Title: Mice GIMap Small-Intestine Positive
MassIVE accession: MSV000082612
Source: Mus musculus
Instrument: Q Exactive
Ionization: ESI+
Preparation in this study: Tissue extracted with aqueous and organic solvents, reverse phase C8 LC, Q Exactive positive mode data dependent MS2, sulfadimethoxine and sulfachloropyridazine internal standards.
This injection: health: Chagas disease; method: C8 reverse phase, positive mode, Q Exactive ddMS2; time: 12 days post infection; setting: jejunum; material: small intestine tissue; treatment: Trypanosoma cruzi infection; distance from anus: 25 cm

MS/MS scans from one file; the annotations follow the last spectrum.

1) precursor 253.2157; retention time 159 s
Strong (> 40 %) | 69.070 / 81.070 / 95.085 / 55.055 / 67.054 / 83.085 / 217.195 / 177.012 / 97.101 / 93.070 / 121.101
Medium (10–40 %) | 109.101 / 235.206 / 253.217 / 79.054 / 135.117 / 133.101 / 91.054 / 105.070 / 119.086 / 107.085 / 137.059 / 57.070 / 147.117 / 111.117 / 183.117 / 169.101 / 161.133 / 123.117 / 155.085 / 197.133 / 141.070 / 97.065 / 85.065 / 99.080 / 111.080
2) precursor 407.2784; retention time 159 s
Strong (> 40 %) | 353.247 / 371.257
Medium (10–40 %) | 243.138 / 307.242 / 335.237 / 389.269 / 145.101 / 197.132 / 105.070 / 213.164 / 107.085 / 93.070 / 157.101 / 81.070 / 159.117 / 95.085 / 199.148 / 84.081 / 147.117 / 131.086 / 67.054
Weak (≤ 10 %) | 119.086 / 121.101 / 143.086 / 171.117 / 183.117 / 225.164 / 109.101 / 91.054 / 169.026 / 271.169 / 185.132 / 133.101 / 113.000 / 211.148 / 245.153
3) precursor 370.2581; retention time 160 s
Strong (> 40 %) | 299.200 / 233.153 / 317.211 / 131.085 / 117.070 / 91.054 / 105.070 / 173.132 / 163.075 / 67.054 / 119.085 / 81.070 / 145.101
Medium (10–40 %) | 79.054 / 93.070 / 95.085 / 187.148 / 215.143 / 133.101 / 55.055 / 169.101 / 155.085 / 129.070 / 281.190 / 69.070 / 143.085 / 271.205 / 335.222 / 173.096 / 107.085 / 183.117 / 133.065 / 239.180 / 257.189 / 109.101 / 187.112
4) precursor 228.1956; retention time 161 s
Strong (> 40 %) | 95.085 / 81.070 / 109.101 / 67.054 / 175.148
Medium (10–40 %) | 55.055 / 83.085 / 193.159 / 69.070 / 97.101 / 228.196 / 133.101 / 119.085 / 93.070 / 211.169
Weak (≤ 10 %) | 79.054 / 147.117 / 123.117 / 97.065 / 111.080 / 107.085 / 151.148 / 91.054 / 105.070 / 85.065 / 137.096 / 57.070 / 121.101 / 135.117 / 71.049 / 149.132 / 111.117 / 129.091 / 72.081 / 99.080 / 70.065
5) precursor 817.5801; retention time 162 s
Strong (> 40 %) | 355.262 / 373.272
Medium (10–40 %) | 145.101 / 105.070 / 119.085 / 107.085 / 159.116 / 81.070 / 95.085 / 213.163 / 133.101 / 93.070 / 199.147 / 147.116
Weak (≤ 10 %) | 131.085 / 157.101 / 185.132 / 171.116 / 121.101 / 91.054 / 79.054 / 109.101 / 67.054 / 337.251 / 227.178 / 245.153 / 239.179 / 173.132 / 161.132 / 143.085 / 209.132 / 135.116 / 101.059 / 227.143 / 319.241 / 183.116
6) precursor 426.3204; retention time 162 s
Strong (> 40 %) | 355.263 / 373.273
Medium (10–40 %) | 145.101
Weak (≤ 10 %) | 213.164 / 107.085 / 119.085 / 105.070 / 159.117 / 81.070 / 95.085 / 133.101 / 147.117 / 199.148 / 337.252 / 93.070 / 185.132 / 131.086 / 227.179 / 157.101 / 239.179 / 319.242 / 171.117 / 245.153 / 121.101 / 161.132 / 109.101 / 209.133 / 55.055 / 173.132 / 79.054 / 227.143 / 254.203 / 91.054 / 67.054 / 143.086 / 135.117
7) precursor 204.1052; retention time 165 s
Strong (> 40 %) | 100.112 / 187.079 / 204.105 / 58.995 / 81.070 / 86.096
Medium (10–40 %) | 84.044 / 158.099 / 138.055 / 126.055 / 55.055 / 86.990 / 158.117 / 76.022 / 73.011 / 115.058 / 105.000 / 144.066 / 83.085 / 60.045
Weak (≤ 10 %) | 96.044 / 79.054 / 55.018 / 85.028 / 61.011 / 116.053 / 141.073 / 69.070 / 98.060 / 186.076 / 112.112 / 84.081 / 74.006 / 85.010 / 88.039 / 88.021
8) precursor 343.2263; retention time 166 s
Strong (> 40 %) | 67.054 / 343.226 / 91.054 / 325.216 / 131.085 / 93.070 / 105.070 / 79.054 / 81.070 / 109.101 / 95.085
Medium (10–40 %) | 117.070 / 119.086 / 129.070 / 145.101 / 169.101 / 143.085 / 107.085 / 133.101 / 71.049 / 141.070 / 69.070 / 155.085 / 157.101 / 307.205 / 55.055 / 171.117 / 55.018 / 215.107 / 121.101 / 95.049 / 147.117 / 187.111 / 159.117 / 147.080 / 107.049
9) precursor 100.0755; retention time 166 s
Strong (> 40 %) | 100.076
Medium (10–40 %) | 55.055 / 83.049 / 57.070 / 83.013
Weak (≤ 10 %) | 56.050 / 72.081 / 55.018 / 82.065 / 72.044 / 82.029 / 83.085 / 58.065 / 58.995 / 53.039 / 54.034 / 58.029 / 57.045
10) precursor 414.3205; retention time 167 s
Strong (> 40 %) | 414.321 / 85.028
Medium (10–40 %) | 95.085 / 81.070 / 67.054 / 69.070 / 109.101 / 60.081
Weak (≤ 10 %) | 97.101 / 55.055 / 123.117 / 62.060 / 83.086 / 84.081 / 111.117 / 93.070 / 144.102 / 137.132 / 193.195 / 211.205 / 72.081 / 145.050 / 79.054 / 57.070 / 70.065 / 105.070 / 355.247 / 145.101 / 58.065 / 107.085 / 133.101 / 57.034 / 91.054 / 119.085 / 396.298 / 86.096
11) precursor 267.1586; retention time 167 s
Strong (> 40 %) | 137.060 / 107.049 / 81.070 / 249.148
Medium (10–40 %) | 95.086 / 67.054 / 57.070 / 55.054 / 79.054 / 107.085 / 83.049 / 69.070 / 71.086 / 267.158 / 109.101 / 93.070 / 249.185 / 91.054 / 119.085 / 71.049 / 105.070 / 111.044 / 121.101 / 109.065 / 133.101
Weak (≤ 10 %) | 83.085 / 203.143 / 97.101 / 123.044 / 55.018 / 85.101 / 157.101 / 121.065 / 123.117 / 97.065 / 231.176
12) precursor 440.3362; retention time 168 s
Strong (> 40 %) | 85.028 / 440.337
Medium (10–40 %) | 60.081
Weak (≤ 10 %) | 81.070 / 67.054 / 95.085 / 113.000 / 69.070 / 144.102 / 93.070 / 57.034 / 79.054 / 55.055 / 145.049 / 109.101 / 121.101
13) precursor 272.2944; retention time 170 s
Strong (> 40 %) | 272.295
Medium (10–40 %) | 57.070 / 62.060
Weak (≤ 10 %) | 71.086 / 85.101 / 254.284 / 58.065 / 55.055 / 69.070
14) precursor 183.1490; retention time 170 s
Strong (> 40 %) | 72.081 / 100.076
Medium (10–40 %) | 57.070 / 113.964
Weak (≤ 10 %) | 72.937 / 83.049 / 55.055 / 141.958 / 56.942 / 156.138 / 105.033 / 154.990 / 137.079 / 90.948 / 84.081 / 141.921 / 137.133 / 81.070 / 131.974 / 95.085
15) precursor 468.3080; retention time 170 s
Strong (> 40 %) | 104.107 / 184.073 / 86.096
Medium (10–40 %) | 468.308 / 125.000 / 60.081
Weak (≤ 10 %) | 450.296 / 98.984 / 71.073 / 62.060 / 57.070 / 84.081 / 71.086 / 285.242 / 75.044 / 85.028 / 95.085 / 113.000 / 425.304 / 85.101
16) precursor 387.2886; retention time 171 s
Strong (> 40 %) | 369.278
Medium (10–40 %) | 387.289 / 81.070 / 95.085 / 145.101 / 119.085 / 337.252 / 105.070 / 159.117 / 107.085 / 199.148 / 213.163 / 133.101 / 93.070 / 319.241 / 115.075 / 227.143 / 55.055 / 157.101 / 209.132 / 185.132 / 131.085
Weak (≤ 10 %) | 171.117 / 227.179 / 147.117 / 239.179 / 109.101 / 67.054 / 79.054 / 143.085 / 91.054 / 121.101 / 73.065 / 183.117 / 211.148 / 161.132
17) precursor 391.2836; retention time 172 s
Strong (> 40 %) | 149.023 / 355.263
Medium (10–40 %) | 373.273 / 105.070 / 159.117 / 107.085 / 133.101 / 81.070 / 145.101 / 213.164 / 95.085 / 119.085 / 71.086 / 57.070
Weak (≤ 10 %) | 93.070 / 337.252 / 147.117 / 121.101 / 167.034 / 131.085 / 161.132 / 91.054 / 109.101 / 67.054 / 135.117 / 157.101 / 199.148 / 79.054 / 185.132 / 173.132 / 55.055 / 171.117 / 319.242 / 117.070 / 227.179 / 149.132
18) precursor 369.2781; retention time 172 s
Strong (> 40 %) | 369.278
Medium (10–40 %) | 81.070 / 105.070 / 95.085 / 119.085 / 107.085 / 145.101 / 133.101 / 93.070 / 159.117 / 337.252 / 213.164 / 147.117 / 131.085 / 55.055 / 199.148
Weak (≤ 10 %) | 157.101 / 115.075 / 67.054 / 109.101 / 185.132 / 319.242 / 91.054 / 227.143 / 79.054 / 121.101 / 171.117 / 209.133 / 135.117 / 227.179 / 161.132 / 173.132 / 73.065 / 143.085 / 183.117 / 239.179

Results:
1 (253.2157): Composition C16H29O2+; not identified further. Class: Fatty Acyls. (p = 1.00).
Peak assignments: 55.055 C4H7+ (loss of C12H22O2); 57.070 C4H9+ (loss of C12H20O2); 67.054 C5H7+ (loss of C11H22O2); 69.070 C5H9+ (loss of C11H20O2); 79.054 C6H7+ (loss of C10H22O2); 81.070 C6H9+ (loss of C10H20O2); 83.085 C6H11+ (loss of C10H18O2); 85.065 C5H9O+ (loss of C11H20O); 91.054 C7H7+ (loss of C9H22O2); 93.070 C7H9+ (loss of C9H20O2); 95.085 C7H11+ (loss of C9H18O2); 97.065 C6H9O+ (loss of C10H20O); 97.101 C7H13+ (loss of C9H16O2); 99.080 C6H11O+ (loss of C10H18O); 105.070 C8H9+ (loss of C8H20O2); 107.085 C8H11+ (loss of C8H18O2); 109.101 C8H13+ (loss of C8H16O2); 111.080 C7H11O+ (loss of C9H18O); 111.117 C8H15+ (loss of C8H14O2); 119.086 C9H11+ (loss of C7H18O2); 121.101 C9H13+ (loss of C7H16O2); 123.117 C9H15+ (loss of C7H14O2); 133.101 C10H13+ (loss of C6H16O2); 135.117 C10H15+ (loss of C6H14O2); 217.195 C16H25+ (loss of 2 H2O); 235.206 C16H27O+ (loss of H2O); 253.217 C16H29O2+ precursor
2 (407.2784): [M+H]+, C24H38O5, CC(CCC(=O)O)C1CCC2C3C(O)CC4CC(O)CCC4(C)C3CC(=O)C12C, 3-alpha-7-beta-12-keto [level 2]. Compound class: Lipids and lipid-like molecules / Steroids and steroid derivatives.
Peak assignments: 81.070 C6H9+; 91.054 C7H7+; 93.070 C7H9+; 95.085 C7H11+; 105.070 C8H9+; 107.085 C8H11+; 109.101 C8H13+; 119.086 C9H11+; 121.101 C9H13+; 131.086 C10H11+; 133.101 C10H13+; 143.086 C11H11+; 145.101 C11H13+; 147.117 C11H15+; 157.101 C12H13+; 159.117 C12H15+; 171.117 C13H15+; 183.117 C14H15+; 185.132 C14H17+; 197.132 C15H17+; 199.148 C15H19+; 211.148 C16H19+ (loss of C8H20O5); 213.164 C16H21+ (loss of C8H18O5); 245.153 C16H21O2+ (loss of C8H18O3); 307.242 C23H31+ (loss of CH8O5); 335.237 C24H31O+ (loss of H8O4); 353.247 C24H33O2+ (loss of 3 H2O); 371.257 C24H35O3+ (loss of 2 H2O); 389.269 C24H37O4+ (loss of H2O)
3 (370.2581): [M+NH4]+ of C20H32O5: Prostaglandin E2, CCCCCC(O)C=CC1C(O)CC(=O)C1CC=CCCCC(=O)O, or an isomer much like it. Class: Fatty Acyls. (p = 0.90).
Ranked candidates for C20H32O5 [M+NH4]+: 0.34 Prostaglandin E2, CCCCCC(O)C=CC1C(O)CC(=O)C1CC=CCCCC(=O)O; 0.06 PGI2, CCCCCC(O)C=CC1C(O)CC2OC(=CCCCC(=O)O)CC21; 0.06 CCCCCC=CCC(O)C=CC1C(=O)CC(O)C1CCCC(=O)O; 0.04 CCCCC(O)CC=CC1C(O)CC(=O)C1CC=CCCCC(=O)O; 0.03 CCCCCC(O)C=CC1C(O)CC2OCC(=CCCCC(=O)O)C21; 0.47 something else
Peak assignments: 55.055 C4H7+; 67.054 C5H7+; 69.070 C5H9+; 79.054 C6H7+; 81.070 C6H9+; 91.054 C7H7+; 93.070 C7H9+; 95.085 C7H11+; 105.070 C8H9+; 107.085 C8H11+; 109.101 C8H13+; 117.070 C9H9+; 119.085 C9H11+; 129.070 C10H9+; 131.085 C10H11+; 133.065 C9H9O+; 133.101 C10H13+; 143.085 C11H11+; 145.101 C11H13+; 155.085 C12H11+; 163.075 C10H11O2+; 169.101 C13H13+; 173.096 C12H13O+ (loss of C8H23NO4); 173.132 C13H17+ (loss of C7H19NO5); 183.117 C14H15+ (loss of C6H21NO5); 187.112 C13H15O+ (loss of C7H21NO4); 187.148 C14H19+ (loss of C6H17NO5); 239.180 C18H23+ (loss of C2H13NO5); 257.189 C18H25O+ (loss of C2H11NO4); 271.205 C19H27O+ (loss of CH9NO4); 281.190 C20H25O+ (loss of H11NO4); 299.200 C20H27O2+ (loss of H9NO3); 317.211 C20H29O3+ (loss of 2 H2O + NH3); 335.222 C20H31O4+ (loss of H2O + NH3)
4 (228.1956): Composition C13H26NO2+; not identified further. (p = 1.00).
Peak assignments: 55.055 C4H7+ (loss of C9H19NO2); 57.070 C4H9+ (loss of C9H17NO2); 67.054 C5H7+ (loss of C8H19NO2); 69.070 C5H9+ (loss of C8H17NO2); 71.049 C4H7O+ (loss of C9H19NO); 79.054 C6H7+ (loss of C7H19NO2); 81.070 C6H9+ (loss of C7H17NO2); 83.085 C6H11+ (loss of C7H15NO2); 85.065 C5H9O+ (loss of C8H17NO); 91.054 C7H7+ (loss of C6H19NO2); 93.070 C7H9+ (loss of C6H17NO2); 95.085 C7H11+ (loss of C6H15NO2); 97.065 C6H9O+ (loss of C7H17NO); 97.101 C7H13+ (loss of C6H13NO2); 105.070 C8H9+ (loss of C5H17NO2); 107.085 C8H11+ (loss of C5H15NO2); 109.101 C8H13+ (loss of C5H13NO2); 111.080 C7H11O+ (loss of C6H15NO); 119.085 C9H11+ (loss of C4H15NO2); 121.101 C9H13+ (loss of C4H13NO2); 123.117 C9H15+ (loss of C4H11NO2); 133.101 C10H13+ (loss of C3H13NO2); 135.117 C10H15+ (loss of C3H11NO2); 147.117 C11H15+ (loss of C2H11NO2); 151.148 C11H19+ (loss of C2H7NO2); 175.148 C13H19+ (loss of 2 H2O + NH3); 193.159 C13H21O+ (loss of H2O + NH3); 211.169 C13H23O2+ (loss of NH3); 228.196 C13H26NO2+ precursor
5 (817.5801): Composition C48H81O10+; not identified further. Class: Steroids and steroid derivatives.
Ranked candidates for C24H40O5 [2M+H]+: 0.30 cholic acid, CC(CCC(=O)O)C1CCC2C3C(O)CC4CC(O)CCC4(C)C3CC(O)C12C; 0.70 something else
Peak assignments: 67.054 C5H7+; 79.054 C6H7+; 81.070 C6H9+; 91.054 C7H7+; 93.070 C7H9+; 95.085 C7H11+; 101.059 C5H9O2+; 105.070 C8H9+; 107.085 C8H11+; 109.101 C8H13+; 119.085 C9H11+; 121.101 C9H13+; 131.085 C10H11+; 133.101 C10H13+; 135.116 C10H15+; 143.085 C11H11+; 145.101 C11H13+; 147.116 C11H15+; 157.101 C12H13+; 159.116 C12H15+; 161.132 C12H17+; 171.116 C13H15+; 173.132 C13H17+; 183.116 C14H15+; 185.132 C14H17+; 199.147 C15H19+; 209.132 C16H17+; 213.163 C16H21+; 227.143 C16H19O+; 239.179 C18H23+; 245.153 C16H21O2+; 319.241 C24H31+; 337.251 C24H33O+; 355.262 C24H35O2+; 373.272 C24H37O3+
6 (426.3204): Putatively cholic acid (C24H40O5, [M+NH4]+): CC(CCC(=O)O)C1CCC2C3C(O)CC4CC(O)CCC4(C)C3CC(O)C12C. Belongs to Lipids and lipid-like molecules / Steroids and steroid derivatives.
Peak assignments: 55.055 C4H7+; 67.054 C5H7+; 79.054 C6H7+; 81.070 C6H9+; 91.054 C7H7+; 93.070 C7H9+; 95.085 C7H11+; 105.070 C8H9+; 107.085 C8H11+; 109.101 C8H13+; 119.085 C9H11+; 121.101 C9H13+; 131.086 C10H11+; 133.101 C10H13+; 143.086 C11H11+; 145.101 C11H13+; 147.117 C11H15+; 157.101 C12H13+; 159.117 C12H15+; 161.132 C12H17+; 171.117 C13H15+; 173.132 C13H17+; 185.132 C14H17+; 199.148 C15H19+; 209.133 C16H17+; 213.164 C16H21+; 227.143 C16H19O+ (loss of C8H25NO4); 227.179 C17H23+ (loss of C7H21NO5); 337.252 C24H33O+ (loss of H11NO4); 355.263 C24H35O2+ (loss of H9NO3); 373.273 C24H37O3+ (loss of 2 H2O + NH3)
7 (204.1052): Likely formula C9H17NO2S ([M+H]+, ion C9H18NO2S+). Class: Carboxylic acids and derivatives. (p = 0.97).
Ranked candidates for C9H17NO2S [M+H]+: 0.37 2-pentyl-1,3-thiazolidine-4-carboxylic acid, CCCCCC1NC(C(=O)O)CS1; 0.06 2-pentan-2-yl-1,3-thiazolidine-4-carboxylic acid, CCCC(C)C1NC(C(=O)O)CS1; 0.03 CC(C)CCC1NC(C(=O)O)CS1 (in silico); 0.54 something else
Peak assignments: 55.018 C3H3O+ (loss of C6H15NOS); 55.055 C4H7+ (loss of C5H11NO2S); 58.995 C2H3S+ (loss of C7H15NO2); 60.045 C2H6NO+ (loss of C7H12OS); 61.011 C2H5S+ (loss of C7H13NO2); 69.070 C5H9+ (loss of C4H9NO2S); 73.011 C3H5S+ (loss of C6H13NO2); 74.006 C2H4NS+ (loss of C7H14O2); 76.022 C2H6NS+ (loss of C7H12O2); 79.054 C6H7+ (loss of C3H11NO2S); 81.070 C6H9+ (loss of C3H9NO2S); 83.085 C6H11+ (loss of C3H7NO2S); 84.044 C4H6NO+ (loss of C5H12OS); 84.081 C5H10N+ (loss of C4H8O2S); 85.010 C4H5S+ (loss of C5H13NO2); 85.028 C4H5O2+ (loss of C5H13NS); 86.096 C5H12N+ (loss of C4H6O2S); 86.990 C3H3OS+ (loss of C6H15NO); 88.039 C3H6NO2+ (loss of C6H12S); 96.044 C5H6NO+ (loss of C4H12OS); 98.060 C5H8NO+ (loss of C4H10OS); 100.112 C6H14N+ (loss of C3H4O2S); 105.000 C3H5O2S+ (loss of C6H13N); 112.112 C7H14N+ (loss of C2H4O2S); 115.058 C6H11S+ (loss of C3H7NO2); 116.053 C5H10NS+ (loss of C4H8O2); 126.055 C6H8NO2+ (loss of C3H10S); 141.073 C8H13S+ (loss of CH5NO2); 158.099 C8H16NS+ (loss of CH2O2); 158.117 C8H16NO2+ (loss of CH2S); 187.079 C9H15O2S+ (loss of NH3); 204.105 C9H18NO2S+ precursor
8 (343.2263): Composition C22H31O3+; not identified further. (p = 1.00).
Peak assignments: 55.018 C3H3O+; 55.055 C4H7+; 67.054 C5H7+; 69.070 C5H9+; 71.049 C4H7O+; 79.054 C6H7+; 81.070 C6H9+; 91.054 C7H7+; 93.070 C7H9+; 95.049 C6H7O+; 95.085 C7H11+; 105.070 C8H9+; 107.049 C7H7O+; 107.085 C8H11+; 109.101 C8H13+; 117.070 C9H9+; 119.086 C9H11+; 121.101 C9H13+; 129.070 C10H9+; 131.085 C10H11+; 133.101 C10H13+; 141.070 C11H9+; 143.085 C11H11+; 145.101 C11H13+ (loss of C11H18O3); 147.080 C10H11O+ (loss of C12H20O2); 147.117 C11H15+ (loss of C11H16O3); 155.085 C12H11+ (loss of C10H20O3); 157.101 C12H13+ (loss of C10H18O3); 159.117 C12H15+ (loss of C10H16O3); 169.101 C13H13+ (loss of C9H18O3); 171.117 C13H15+ (loss of C9H16O3); 187.111 C13H15O+ (loss of C9H16O2); 215.107 C14H15O2+ (loss of C8H16O); 307.205 C22H27O+ (loss of 2 H2O); 325.216 C22H29O2+ (loss of H2O); 343.226 C22H31O3+ precursor
9 (100.0755): Composition C5H10NO+; not identified further. (p = 1.00).
Peak assignments: 55.018 C3H3O+ (loss of C2H7N); 55.055 C4H7+ (loss of CH3NO); 56.050 C3H6N+ (loss of C2H4O); 57.070 C4H9+ (loss of HNCO); 72.044 C3H6NO+ (loss of C2H4); 72.081 C4H10N+ (loss of CO); 82.065 C5H8N+ (loss of H2O); 83.049 C5H7O+ (loss of NH3); 100.076 C5H10NO+ precursor
10 (414.3205): Fragments are those of a acylcarnitine. Mass fits CAR 16:1;O, C23H43NO5, as [M+H]+.
Peak assignments: 55.055 C4H7+; 60.081 C3H10N+; 62.060 C2H8NO+; 67.054 C5H7+; 69.070 C5H9+; 81.070 C6H9+; 83.086 C6H11+; 84.081 C5H10N+; 85.028 C4H5O2+; 93.070 C7H9+; 95.085 C7H11+; 97.101 C7H13+; 109.101 C8H13+; 111.117 C8H15+; 123.117 C9H15+; 137.132 C10H17+; 144.102 C7H14NO2+; 193.195 C14H25+; 414.321 C23H44NO5+ precursor
11 (267.1586): Composition C15H23O4+; not identified further.
Peak assignments: 55.018 C3H3O+; 55.054 C4H7+; 57.070 C4H9+; 67.054 C5H7+; 69.070 C5H9+ (loss of C10H14O4); 71.049 C4H7O+ (loss of C11H16O3); 71.086 C5H11+ (loss of C10H12O4); 79.054 C6H7+ (loss of C9H16O4); 81.070 C6H9+ (loss of C9H14O4); 83.049 C5H7O+ (loss of C10H16O3); 83.085 C6H11+ (loss of C9H12O4); 85.101 C6H13+ (loss of C9H10O4); 91.054 C7H7+ (loss of C8H16O4); 93.070 C7H9+ (loss of C8H14O4); 95.086 C7H11+ (loss of C8H12O4); 97.065 C6H9O+ (loss of C9H14O3); 97.101 C7H13+ (loss of C8H10O4); 105.070 C8H9+ (loss of C7H14O4); 107.049 C7H7O+ (loss of C8H16O3); 107.085 C8H11+ (loss of C7H12O4); 109.065 C7H9O+ (loss of C8H14O3); 109.101 C8H13+ (loss of C7H10O4); 111.044 C6H7O2+ (loss of C9H16O2); 119.085 C9H11+ (loss of C6H12O4); 121.065 C8H9O+ (loss of C7H14O3); 121.101 C9H13+ (loss of C6H10O4); 123.044 C7H7O2+ (loss of C8H16O2); 123.117 C9H15+ (loss of C6H8O4); 133.101 C10H13+ (loss of C5H10O4); 137.060 C8H9O2+ (loss of C7H14O2); 157.101 C12H13+ (loss of C3H10O4); 203.143 C14H19O+ (loss of CH2O2 + H2O); 249.148 C15H21O3+ (loss of H2O); 267.158 C15H23O4+ precursor
12 (440.3362): acylcarnitine; CAR 18:2;O; C25H45NO5; [M+H]+.
Peak assignments: 60.081 C3H10N+; 67.054 C5H7+; 69.070 C5H9+; 81.070 C6H9+; 85.028 C4H5O2+; 95.085 C7H11+; 144.102 C7H14NO2+; 440.337 C25H46NO5+ precursor
13 (272.2944): Likely formula C17H37NO ([M+H]+, ion C17H38NO+).
Ranked candidates for C17H37NO [M+H]+: 0.12 CCCCCCCCCCCCCC(C)NCCO (in silico); 0.10 2-pentadecoxyethanamine, CCCCCCCCCCCCCCCOCCN; 0.78 something else
Peak assignments: 55.055 C4H7+; 57.070 C4H9+; 58.065 C3H8N+; 62.060 C2H8NO+; 71.086 C5H11+; 85.101 C6H13+ (loss of C11H25NO); 254.284 C17H36N+ (loss of H2O); 272.295 C17H38NO+ precursor
14 (183.1490): Composition C10H19N2O+; not identified further.
Peak assignments: 55.055 C4H7+ (loss of C6H12N2O); 57.070 C4H9+ (loss of C6H10N2O); 72.081 C4H10N+ (loss of C6H9NO); 83.049 C5H7O+ (loss of C5H12N2); 100.076 C5H10NO+ (loss of C5H9N); 156.138 C9H18NO+ (loss of HCN)
15 (468.3080): Level 3: LPC 14:0 | C22H46NO7P | [M+H]+.
Peak assignments: 57.070 C4H9+; 60.081 C3H10N+; 62.060 C2H8NO+; 86.096 C5H12N+; 98.984 H4O4P+; 104.107 C5H14NO+; 125.000 C2H6O4P+; 184.073 C5H15NO4P+; 450.296 C22H45NO6P+ (loss of H2O); 468.308 C22H47NO7P+ precursor
16 (387.2886): Cholic Acid, Methyl Ester, COC(=O)CCC(C)C1CCC2C3C(O)CC4CC(O)CCC4(C)C3CC(O)C12C; C25H42O5, [M+H-2H2O]+. No standard was run. Class: Steroids and steroid derivatives. (p = 0.94).
Ranked candidates for C25H42O5 [M+H-2H2O]+: 0.94 Cholic Acid, Methyl Ester, COC(=O)CCC(C)C1CCC2C3C(O)CC4CC(O)CCC4(C)C3CC(O)C12C; 0.06 something else
Peak assignments: 55.055 C4H7+; 67.054 C5H7+; 73.065 C4H9O+; 79.054 C6H7+; 81.070 C6H9+; 91.054 C7H7+; 93.070 C7H9+; 95.085 C7H11+; 105.070 C8H9+; 107.085 C8H11+; 109.101 C8H13+; 115.075 C6H11O2+ (piece *C(C)CCC(=O)OC); 119.085 C9H11+; 121.101 C9H13+; 131.085 C10H11+; 133.101 C10H13+; 143.085 C11H11+; 145.101 C11H13+; 147.117 C11H15+; 157.101 C12H13+; 159.117 C12H15+; 161.132 C12H17+; 171.117 C13H15+; 183.117 C14H15+; 185.132 C14H17+; 199.148 C15H19+ (loss of C10H20O3); 209.132 C16H17+ (loss of C9H22O3); 211.148 C16H19+ (loss of C9H20O3); 213.163 C16H21+ (loss of C9H18O3); 227.143 C16H19O+ (loss of C9H20O2); 227.179 C17H23+ (loss of C8H16O3); 239.179 C18H23+ (loss of C7H16O3); 319.241 C24H31+ (loss of CH8O3); 337.252 C24H33O+ (loss of CH6O2); 369.278 C25H37O2+ (loss of H2O); 387.289 C25H39O3+ precursor
17 (391.2836): Composition C24H39O4+; not identified further. Class: Steroids and steroid derivatives.
Peak assignments: 55.055 C4H7+; 57.070 C4H9+; 67.054 C5H7+; 71.086 C5H11+; 79.054 C6H7+; 81.070 C6H9+; 91.054 C7H7+; 93.070 C7H9+; 95.085 C7H11+; 105.070 C8H9+; 107.085 C8H11+; 109.101 C8H13+; 117.070 C9H9+; 119.085 C9H11+; 121.101 C9H13+; 131.085 C10H11+; 133.101 C10H13+; 135.117 C10H15+; 145.101 C11H13+; 147.117 C11H15+; 149.023 C8H5O3+; 157.101 C12H13+; 159.117 C12H15+; 161.132 C12H17+; 167.034 C8H7O4+; 171.117 C13H15+; 173.132 C13H17+; 185.132 C14H17+; 199.148 C15H19+ (loss of C9H20O4); 213.164 C16H21+ (loss of C8H18O4); 319.242 C24H31+ (loss of H8O4); 337.252 C24H33O+ (loss of 3 H2O); 355.263 C24H35O2+ (loss of 2 H2O); 373.273 C24H37O3+ (loss of H2O)
18 (369.2781): Composition C25H37O2+; not identified further. Class: Steroids and steroid derivatives. (p = 0.99).
Peak assignments: 55.055 C4H7+; 67.054 C5H7+; 73.065 C4H9O+; 79.054 C6H7+; 81.070 C6H9+; 91.054 C7H7+; 93.070 C7H9+; 95.085 C7H11+; 105.070 C8H9+; 107.085 C8H11+; 109.101 C8H13+; 115.075 C6H11O2+; 119.085 C9H11+; 121.101 C9H13+; 131.085 C10H11+; 133.101 C10H13+; 135.117 C10H15+; 143.085 C11H11+; 145.101 C11H13+; 147.117 C11H15+; 157.101 C12H13+; 159.117 C12H15+; 161.132 C12H17+; 171.117 C13H15+ (loss of C12H22O2); 173.132 C13H17+ (loss of C12H20O2); 183.117 C14H15+ (loss of C11H22O2); 185.132 C14H17+ (loss of C11H20O2); 199.148 C15H19+ (loss of C10H18O2); 209.133 C16H17+ (loss of C9H20O2); 213.164 C16H21+ (loss of C9H16O2); 227.143 C16H19O+ (loss of C9H18O); 227.179 C17H23+ (loss of C8H14O2); 239.179 C18H23+ (loss of C7H14O2); 319.242 C24H31+ (loss of CH6O2); 337.252 C24H33O+ (loss of CH4O); 369.278 C25H37O2+ precursor
